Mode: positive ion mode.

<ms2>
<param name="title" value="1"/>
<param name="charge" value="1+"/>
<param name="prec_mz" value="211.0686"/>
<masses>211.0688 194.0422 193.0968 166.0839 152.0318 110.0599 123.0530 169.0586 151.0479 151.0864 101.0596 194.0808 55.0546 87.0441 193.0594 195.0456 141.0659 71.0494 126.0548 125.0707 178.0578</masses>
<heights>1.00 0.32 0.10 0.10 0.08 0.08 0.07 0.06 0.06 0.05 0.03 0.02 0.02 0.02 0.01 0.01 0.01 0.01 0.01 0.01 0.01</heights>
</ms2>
Aceglutamide, CC(=O)NC(CCC(N)=O)C(=O)O; C7H12N2O4, [M+Na]+. No standard was run. Likely class: Carboxylic acids and derivatives. (p = 0.92). tR 21 s.
Assigned peaks: 211.0688: precursor | 194.0422: C7H9NNaO4+ (loss of NH3) | 169.0586: C5H10N2NaO3+ (loss of C2H2O) | 152.0318: C5H7NNaO3+ (loss of C2H5NO) | 151.0479: C5H8N2NaO2+ (loss of C2H4O2) | 141.0659: C6H9N2O2+ (loss of CH3NaO2) | 123.0530: C4H8N2NaO+ (loss of C3H4O3) | 110.0599: C6H8NO+ | 101.0596: C5H9O2+ | 87.0441: C4H7O2+ | 55.0546: C4H7+
Candidates for C7H12N2O4 [M+Na]+, with the chance of each: Aceglutamide, CC(=O)NC(CCC(N)=O)C(=O)O, p=0.92 | not listed, p=0.08

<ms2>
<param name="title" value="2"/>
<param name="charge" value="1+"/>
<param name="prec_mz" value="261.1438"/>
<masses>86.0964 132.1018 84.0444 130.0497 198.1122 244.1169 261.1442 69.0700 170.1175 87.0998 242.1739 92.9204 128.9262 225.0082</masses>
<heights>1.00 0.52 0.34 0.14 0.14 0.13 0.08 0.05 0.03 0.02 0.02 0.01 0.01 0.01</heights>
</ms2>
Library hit: gamma-Glutamylleucine; C11H20N2O5; [M+H]+; CC(C)CC(N=C(O)CCC(N)C(=O)O)C(=O)O. Stereochemistry is not determined. tR 53 s.
Assigned peaks: 261.1442: precursor | 244.1169: C11H18NO5+ (loss of NH3) | 198.1122: C10H16NO3+ (loss of CH5NO2) | 170.1175: C9H16NO2+ (loss of C2H5NO3) | 132.1018: C6H14NO2+ | 130.0497: C5H8NO3+ | 86.0964: C5H12N+ | 84.0444: C4H6NO+

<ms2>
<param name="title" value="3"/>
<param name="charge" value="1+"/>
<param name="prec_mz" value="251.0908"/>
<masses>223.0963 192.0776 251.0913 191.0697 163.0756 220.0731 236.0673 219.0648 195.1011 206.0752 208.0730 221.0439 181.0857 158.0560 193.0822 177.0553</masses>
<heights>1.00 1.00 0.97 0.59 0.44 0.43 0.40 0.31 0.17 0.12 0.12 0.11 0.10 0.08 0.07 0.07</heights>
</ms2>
Ion formula C13H15O5+; adduct and structure open. (p = 1.00). tR 125 s.
Assigned peaks: 251.0913: precursor | 236.0673: C12H12O5+• | 223.0963: C12H15O4+ (loss of CO) | 221.0439: C11H9O5+ (loss of C2H6) | 220.0731: C12H12O4+• | 219.0648: C12H11O4+ (loss of CH4O) | 208.0730: C11H12O4+• | 195.1011: C11H15O3+ (loss of C2O2) | 192.0776: C11H12O3+• | 191.0697: C11H11O3+ (loss of C2H4O2) | 181.0857: C10H13O3+ (loss of C3H2O2) | 177.0553: C10H9O3+ (loss of C3H6O2) | 163.0756: C10H11O2+ (loss of C3H4O3)

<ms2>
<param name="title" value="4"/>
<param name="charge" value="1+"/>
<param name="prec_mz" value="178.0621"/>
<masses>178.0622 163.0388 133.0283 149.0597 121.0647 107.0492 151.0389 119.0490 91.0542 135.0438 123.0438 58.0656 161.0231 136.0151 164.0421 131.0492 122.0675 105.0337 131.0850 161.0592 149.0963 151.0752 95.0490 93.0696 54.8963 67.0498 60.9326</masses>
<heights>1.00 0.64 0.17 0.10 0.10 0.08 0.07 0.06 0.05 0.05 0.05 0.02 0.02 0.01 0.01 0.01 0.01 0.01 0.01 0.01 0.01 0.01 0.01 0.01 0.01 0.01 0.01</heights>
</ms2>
Precursor ion composition C10H10O3+; no structure assigned. tR 133 s.
Assigned peaks: 178.0622: precursor | 163.0388: C9H7O3+ (loss of CH3) | 151.0389: C8H7O3+ (loss of C2H3) | 149.0597: C9H9O2+ (loss of CHO) | 135.0438: C8H7O2+ (loss of C2H3O) | 133.0283: C8H5O2+ (loss of C2H5O) | 123.0438: C7H7O2+ (loss of C3H3O) | 121.0647: C8H9O+ (loss of C2HO2) | 119.0490: C8H7O+ (loss of C2H3O2) | 107.0492: C7H7O+ (loss of C3H3O2) | 91.0542: C7H7+ (loss of C3H3O3)

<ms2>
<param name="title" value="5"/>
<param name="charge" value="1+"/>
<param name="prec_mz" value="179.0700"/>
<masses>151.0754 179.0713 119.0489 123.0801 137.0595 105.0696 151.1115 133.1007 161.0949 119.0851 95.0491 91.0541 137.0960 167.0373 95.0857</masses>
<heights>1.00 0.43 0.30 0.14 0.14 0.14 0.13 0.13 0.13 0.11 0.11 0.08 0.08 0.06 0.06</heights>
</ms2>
Ion formula C10H11O3+; adduct and structure open. (p = 1.00). tR 140 s.
Assigned peaks: 179.0713: precursor | 151.0754: C9H11O2+ (loss of CO) | 137.0595: C8H9O2+ (loss of C2H2O) | 123.0801: C8H11O+ (loss of C2O2) | 119.0489: C8H7O+ (loss of C2H4O2) | 105.0696: C8H9+ (loss of C2H2O3) | 95.0857: C7H11+ (loss of C3O3) | 95.0491: C6H7O+ (loss of C4H4O2) | 91.0541: C7H7+ (loss of C3H4O3)

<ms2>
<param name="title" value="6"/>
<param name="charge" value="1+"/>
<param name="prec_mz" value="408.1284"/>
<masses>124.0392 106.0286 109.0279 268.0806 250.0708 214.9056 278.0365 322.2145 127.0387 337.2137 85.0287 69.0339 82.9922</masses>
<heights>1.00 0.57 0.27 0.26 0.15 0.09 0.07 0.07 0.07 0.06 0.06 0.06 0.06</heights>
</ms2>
C19H22NO9+; most likely C19H21NO9 as [M+H]+. No structure assigned. (p = 0.97). tR 150 s.
Assigned peaks: 268.0806: C12H14NO6+ | 250.0708: C12H12NO5+ | 127.0387: C6H7O3+ | 124.0392: C6H6NO2+ | 109.0279: C6H5O2+ | 106.0286: C6H4NO+ | 85.0287: C4H5O2+ | 69.0339: C4H5O+
Candidates for C19H21NO9 [M+H]+, with the chance of each: COc1cc(O)ccc1OC1OC(COC(=O)c2cccnc2)C(O)C(O)C1O (in silico), p=0.10 | COc1cc(OC2OC(COC(=O)c3cccnc3)C(O)C(O)C2O)ccc1O (in silico), p=0.04 | not listed, p=0.86

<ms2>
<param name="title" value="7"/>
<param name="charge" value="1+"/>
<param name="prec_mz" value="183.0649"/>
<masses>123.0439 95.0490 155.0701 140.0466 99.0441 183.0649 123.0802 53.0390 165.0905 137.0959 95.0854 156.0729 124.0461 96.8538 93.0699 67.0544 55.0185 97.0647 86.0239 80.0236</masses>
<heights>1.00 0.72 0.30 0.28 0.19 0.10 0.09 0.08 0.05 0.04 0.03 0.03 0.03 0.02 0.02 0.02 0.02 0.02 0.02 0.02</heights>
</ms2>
C9H11O4+; most likely C9H10O4 as [M+H]+. No structure assigned. (p = 0.95). tR 161 s.
Assigned peaks: 183.0649: precursor | 155.0701: C8H11O3+ (loss of CO) | 140.0466: C7H8O3+• | 123.0439: C7H7O2+ (loss of C2H4O2) | 99.0441: C5H7O2+ (loss of C4H4O2) | 95.0490: C6H7O+ (loss of C3H4O3) | 53.0390: C4H5+
Candidates for C9H10O4 [M+H]+, with the chance of each: Syringaldehyde, COc1cc(C=O)cc(OC)c1O, p=0.28 | 5-hydroxy-2,4-dimethoxybenzaldehyde, COc1cc(OC)c(C=O)cc1O, p=0.03 | 4-hydroxy-2,5-dimethoxybenzaldehyde, COc1cc(C=O)c(OC)cc1O, p=0.03 | not listed, p=0.66

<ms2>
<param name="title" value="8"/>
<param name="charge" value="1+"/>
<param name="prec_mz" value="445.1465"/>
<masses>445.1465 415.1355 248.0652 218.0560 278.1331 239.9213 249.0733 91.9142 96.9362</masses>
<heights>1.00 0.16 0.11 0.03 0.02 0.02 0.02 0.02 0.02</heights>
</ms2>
C21H26NaO9+; most likely C21H26O9 as [M+Na]+. No structure assigned. (p = 0.94). tR 174 s.
Assigned peaks: 445.1465: precursor | 415.1355: C20H24NaO8+ (loss of CH2O) | 249.0733: C11H14NaO5+ | 248.0652: C11H13NaO5+•
Candidates for C21H26O9 [M+Na]+, with the chance of each: COc1cc(C(O)C(CO)Oc2c(OC)cc(C(=O)CCO)cc2OC)ccc1O, p=0.51 | not listed, p=0.49

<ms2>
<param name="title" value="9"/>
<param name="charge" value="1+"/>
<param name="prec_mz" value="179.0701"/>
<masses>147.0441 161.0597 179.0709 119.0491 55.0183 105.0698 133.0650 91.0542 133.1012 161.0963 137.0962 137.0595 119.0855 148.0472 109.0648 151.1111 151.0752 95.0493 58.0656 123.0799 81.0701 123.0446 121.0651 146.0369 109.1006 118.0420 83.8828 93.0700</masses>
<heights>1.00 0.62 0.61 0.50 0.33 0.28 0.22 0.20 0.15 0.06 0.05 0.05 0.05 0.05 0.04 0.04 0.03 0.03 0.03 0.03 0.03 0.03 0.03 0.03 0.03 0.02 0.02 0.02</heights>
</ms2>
Level 2: Coniferyl aldehyde | C10H10O3 | [M+H]+ | COc1cc(C=CC=O)ccc1O. tR 189 s.
Assigned peaks: 179.0709: precursor | 161.0597: C10H9O2+ (loss of H2O) | 151.0752: C9H11O2+ (loss of CO) | 147.0441: C9H7O2+ coumaroyl acylium | 137.0595: C8H9O2+ (loss of C2H2O) | 133.0650: C9H9O+ (loss of CH2O2) | 123.0799: C8H11O+ (loss of C2O2) | 123.0446: C7H7O2+ (*c1ccc(O)c(OC)c1) | 121.0651: C8H9O+ (loss of C2H2O2) | 119.0491: C8H7O+ (loss of C2H4O2) | 109.0648: C7H9O+ (loss of C3H2O2) | 105.0698: C8H9+ (loss of C2H2O3) | 95.0493: C6H7O+ (loss of C4H4O2) | 93.0700: C7H9+ (loss of C3H2O3) | 91.0542: C7H7+ benzyl/tropylium | 55.0183: C3H3O+

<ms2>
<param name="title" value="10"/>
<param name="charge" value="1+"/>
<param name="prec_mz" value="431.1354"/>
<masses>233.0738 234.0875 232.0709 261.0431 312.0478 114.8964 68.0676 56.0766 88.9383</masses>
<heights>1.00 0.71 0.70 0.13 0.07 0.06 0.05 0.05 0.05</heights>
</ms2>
No annotation. tR 197 s.

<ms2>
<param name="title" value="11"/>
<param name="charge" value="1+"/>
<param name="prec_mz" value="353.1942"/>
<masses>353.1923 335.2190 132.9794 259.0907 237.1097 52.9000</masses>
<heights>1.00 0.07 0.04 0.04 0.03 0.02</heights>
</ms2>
No confident match or formula. tR 201 s.

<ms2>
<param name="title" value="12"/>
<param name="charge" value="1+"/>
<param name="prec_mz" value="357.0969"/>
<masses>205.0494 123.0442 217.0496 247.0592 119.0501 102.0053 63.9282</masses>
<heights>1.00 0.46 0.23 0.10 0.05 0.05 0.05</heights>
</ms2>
C19H17O7+; most likely C19H16O7 as [M+H]+. No structure assigned. Likely class: Flavonoids. (p = 0.99). tR 202 s.
Assigned peaks: 247.0592: C13H11O5+ | 217.0496: C12H9O4+ | 205.0494: C11H9O4+ | 123.0442: C7H7O2+ | 119.0501: C8H7O+

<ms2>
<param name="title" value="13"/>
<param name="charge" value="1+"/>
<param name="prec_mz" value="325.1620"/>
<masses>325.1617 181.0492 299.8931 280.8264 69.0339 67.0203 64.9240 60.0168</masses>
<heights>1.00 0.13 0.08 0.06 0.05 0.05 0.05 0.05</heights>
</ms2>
Unknown. tR 209 s.

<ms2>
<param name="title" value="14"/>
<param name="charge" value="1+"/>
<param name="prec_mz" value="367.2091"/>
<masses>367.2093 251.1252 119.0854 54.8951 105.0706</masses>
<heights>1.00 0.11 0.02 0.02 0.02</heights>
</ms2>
Ion formula C18H32NaO6+; adduct and structure open. (p = 0.91). tR 216 s.
Assigned peaks: 367.2093: precursor | 251.1252: C12H20NaO4+ | 119.0854: C9H11+ | 105.0706: C8H9+

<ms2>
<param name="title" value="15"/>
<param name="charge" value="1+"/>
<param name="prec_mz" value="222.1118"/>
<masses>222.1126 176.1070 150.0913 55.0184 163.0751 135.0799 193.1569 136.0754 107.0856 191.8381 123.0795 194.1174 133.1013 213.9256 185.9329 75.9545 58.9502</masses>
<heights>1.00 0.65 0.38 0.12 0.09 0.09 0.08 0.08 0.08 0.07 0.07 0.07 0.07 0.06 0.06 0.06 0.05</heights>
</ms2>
Ion formula C12H16NO3+; adduct and structure open. (p = 0.98). tR 218 s.
Assigned peaks: 222.1126: precursor | 194.1174: C11H16NO2+ (loss of CO) | 176.1070: C11H14NO+ (loss of CH2O2) | 163.0751: C10H11O2+ (loss of C2H5NO) | 150.0913: C9H12NO+ (loss of C3H4O2) | 136.0754: C8H10NO+ (loss of C4H6O2) | 135.0799: C9H11O+ (loss of C3H5NO2) | 133.1013: C10H13+ (loss of C2H3NO3) | 123.0795: C8H11O+ (loss of C4H5NO2) | 107.0856: C8H11+ | 55.0184: C3H3O+

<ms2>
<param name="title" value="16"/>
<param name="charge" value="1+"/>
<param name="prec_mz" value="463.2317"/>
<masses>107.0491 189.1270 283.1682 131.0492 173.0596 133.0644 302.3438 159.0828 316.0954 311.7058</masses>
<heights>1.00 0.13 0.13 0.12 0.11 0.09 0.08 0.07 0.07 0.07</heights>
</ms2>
C25H34O8, [M+H]+: 2-[1,7-bis(4-hydroxyphenyl)heptan-3-yloxy]-6-(hydroxymethyl)oxane-3,4,5-triol or an isomer (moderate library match). OCC1OC(OC(CCCCc2ccc(O)cc2)CCc2ccc(O)cc2)C(O)C(O)C1O. tR 229 s.
Assigned peaks: 189.1270: C13H17O+ | 173.0596: C11H9O2+ | 133.0644: C9H9O+ | 131.0492: C9H7O+ | 107.0491: C7H7O+

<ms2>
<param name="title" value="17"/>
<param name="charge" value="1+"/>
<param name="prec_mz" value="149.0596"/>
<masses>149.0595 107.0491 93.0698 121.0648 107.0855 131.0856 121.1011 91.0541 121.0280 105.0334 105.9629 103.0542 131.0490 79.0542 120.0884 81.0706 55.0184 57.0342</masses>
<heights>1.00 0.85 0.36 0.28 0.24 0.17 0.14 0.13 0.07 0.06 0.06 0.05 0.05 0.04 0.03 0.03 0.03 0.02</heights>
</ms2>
Ion formula C9H9O2+; adduct and structure open. (p = 1.00). tR 236 s.
Assigned peaks: 149.0595: precursor | 131.0490: C9H7O+ (loss of H2O) | 121.0648: C8H9O+ (loss of CO) | 121.0280: C7H5O2+ (loss of C2H4) | 107.0491: C7H7O+ (loss of C2H2O) | 105.0334: C7H5O+ (loss of C2H4O) | 103.0542: C8H7+ (loss of CH2O2) | 93.0698: C7H9+ (loss of C2O2) | 91.0541: C7H7+ (loss of C2H2O2) | 79.0542: C6H7+ (loss of C3H2O2)

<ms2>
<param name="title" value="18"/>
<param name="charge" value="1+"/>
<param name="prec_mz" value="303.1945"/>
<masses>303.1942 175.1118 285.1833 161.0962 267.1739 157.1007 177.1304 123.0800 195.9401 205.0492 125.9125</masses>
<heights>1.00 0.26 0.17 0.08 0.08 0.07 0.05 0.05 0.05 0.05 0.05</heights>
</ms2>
Ion formula C19H27O3+; adduct and structure open. (p = 0.99). tR 246 s.
Assigned peaks: 303.1942: precursor | 267.1739: C19H23O+ (loss of 2 H2O) | 175.1118: C12H15O+ | 161.0962: C11H13O+ | 157.1007: C12H13+ | 123.0800: C8H11O+
Candidates for C19H26O3 [M+H]+, with the chance of each: 9alpha-hydroxy-androst-4-ene-3,17-dione, CC12CCC3(O)C(CCC4=CC(=O)CCC43C)C1CCC2=O, p=0.17 | 7alpha-Hydroxyandrost-4-ene-3,17-dione, CC12CCC3C(C(O)CC4=CC(=O)CCC43C)C1CCC2=O, p=0.09 | CCC12CCC3C4CCC(=O)C=C4CCC3C1C(O)CC2=O, p=0.08 | 4-Androsten-11beta-ol-3,17-dione, CC12CC(O)C3C(CCC4=CC(=O)CCC43C)C1CCC2=O, p=0.08 | CC1C(=O)C2(C)CC(O)C3C(CCC4=CC(=O)CCC43C)C12, p=0.07 | not listed, p=0.51

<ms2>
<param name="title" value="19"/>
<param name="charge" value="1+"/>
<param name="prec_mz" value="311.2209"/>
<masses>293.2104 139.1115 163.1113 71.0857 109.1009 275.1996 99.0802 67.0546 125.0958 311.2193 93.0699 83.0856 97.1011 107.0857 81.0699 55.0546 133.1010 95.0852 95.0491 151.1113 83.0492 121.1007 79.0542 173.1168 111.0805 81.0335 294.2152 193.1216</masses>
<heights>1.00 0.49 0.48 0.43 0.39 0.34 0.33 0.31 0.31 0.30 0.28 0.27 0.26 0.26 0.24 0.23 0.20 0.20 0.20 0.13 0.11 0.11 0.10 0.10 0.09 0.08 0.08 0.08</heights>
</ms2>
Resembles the [M+H]+ spectrum of FA 18:3;O (m/z 295.2268); the precursor differs by +O. Formula C18H30O4, [M+H]+. The link is tentative. tR 280 s.
Assigned peaks: 311.2193: precursor | 293.2104: C18H29O3+ (loss of H2O) | 275.1996: C18H27O2+ (loss of 2 H2O) | 163.1113: C11H15O+ | 151.1113: C10H15O+ | 139.1115: C9H15O+ | 133.1010: C10H13+ | 125.0958: C8H13O+ | 121.1007: C9H13+ | 111.0805: C7H11O+ | 109.1009: C8H13+ | 107.0857: C8H11+ | 99.0802: C6H11O+ | 97.1011: C7H13+ | 95.0852: C7H11+ | 95.0491: C6H7O+ | 93.0699: C7H9+ | 83.0856: C6H11+ | 83.0492: C5H7O+ | 81.0699: C6H9+ | 81.0335: C5H5O+ | 79.0542: C6H7+ | 71.0857: C5H11+ | 67.0546: C5H7+ | 55.0546: C4H7+

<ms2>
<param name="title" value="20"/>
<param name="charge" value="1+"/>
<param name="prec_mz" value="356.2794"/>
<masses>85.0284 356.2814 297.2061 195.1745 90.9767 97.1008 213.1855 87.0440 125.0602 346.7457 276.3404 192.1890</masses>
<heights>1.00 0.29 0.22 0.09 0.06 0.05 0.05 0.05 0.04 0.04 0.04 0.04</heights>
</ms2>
Ion formula C20H38NO4+; adduct and structure open. (p = 1.00). tR 319 s.
Assigned peaks: 356.2814: precursor | 297.2061: C17H29O4+ (loss of C3H9N) | 213.1855: C13H25O2+ | 195.1745: C13H23O+ | 97.1008: C7H13+ | 87.0440: C4H7O2+ | 85.0284: C4H5O2+

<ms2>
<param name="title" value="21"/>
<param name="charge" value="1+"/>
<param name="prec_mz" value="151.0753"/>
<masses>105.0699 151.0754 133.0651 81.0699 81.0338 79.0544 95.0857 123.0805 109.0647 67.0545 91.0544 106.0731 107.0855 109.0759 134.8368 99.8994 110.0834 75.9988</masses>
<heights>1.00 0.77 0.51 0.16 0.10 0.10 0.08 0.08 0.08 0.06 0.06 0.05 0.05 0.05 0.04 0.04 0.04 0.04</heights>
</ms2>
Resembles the [M+H]+ spectrum of Phenylacetic acid (O=C(O)Cc1ccccc1, m/z 137.0597); the precursor differs by +CH2. Ion C9H11O2+, neutral C9H10O2. Suggests one more CH2 (methylated form or homolog). Treat the relationship as a lead only. tR 368 s.
Assigned peaks: 151.0754: precursor | 133.0651: C9H9O+ (loss of H2O) | 123.0805: C8H11O+ (loss of CO) | 109.0647: C7H9O+ (loss of C2H2O) | 107.0855: C8H11+ (loss of CO2) | 105.0699: C8H9+ (loss of CH2O2) | 95.0857: C7H11+ (loss of C2O2) | 91.0544: C7H7+ (loss of C2H4O2) | 81.0699: C6H9+ (loss of C3H2O2) | 79.0544: C6H7+ (loss of C3H4O2) | 67.0545: C5H7+ (loss of C4H4O2)

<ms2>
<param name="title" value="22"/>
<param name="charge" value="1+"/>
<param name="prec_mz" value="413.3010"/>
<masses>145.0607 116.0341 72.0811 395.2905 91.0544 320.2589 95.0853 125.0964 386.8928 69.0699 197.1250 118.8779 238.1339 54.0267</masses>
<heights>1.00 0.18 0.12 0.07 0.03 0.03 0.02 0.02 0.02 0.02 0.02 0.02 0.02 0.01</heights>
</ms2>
C22H41N2O5+; most likely C22H40N2O5 as [M+H]+. No structure assigned. (p = 0.78). tR 378 s.
Assigned peaks: 395.2905: C22H39N2O4+ (loss of H2O) | 145.0607: C5H9N2O3+ | 116.0341: C4H6NO3+ | 72.0811: C4H10N+

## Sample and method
Source: Homo sapiens
Mass spectrometer: Q Exactive
Preparation in this study: Stool extracted with ethanol-water (9:1); reverse-phase C18 LC-MS/MS on a Q Exactive, positive electrospray mode, 5 uL injection.
Treatment: sleep restriction/sleep loss
Extract: ethanol-water (9:1)
Method: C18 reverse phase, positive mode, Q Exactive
Material: stool
Time: visit 2
Dataset: ONR Primary - Stool
Tags: metabolomics, GNPS, Humans, Sleep
Repository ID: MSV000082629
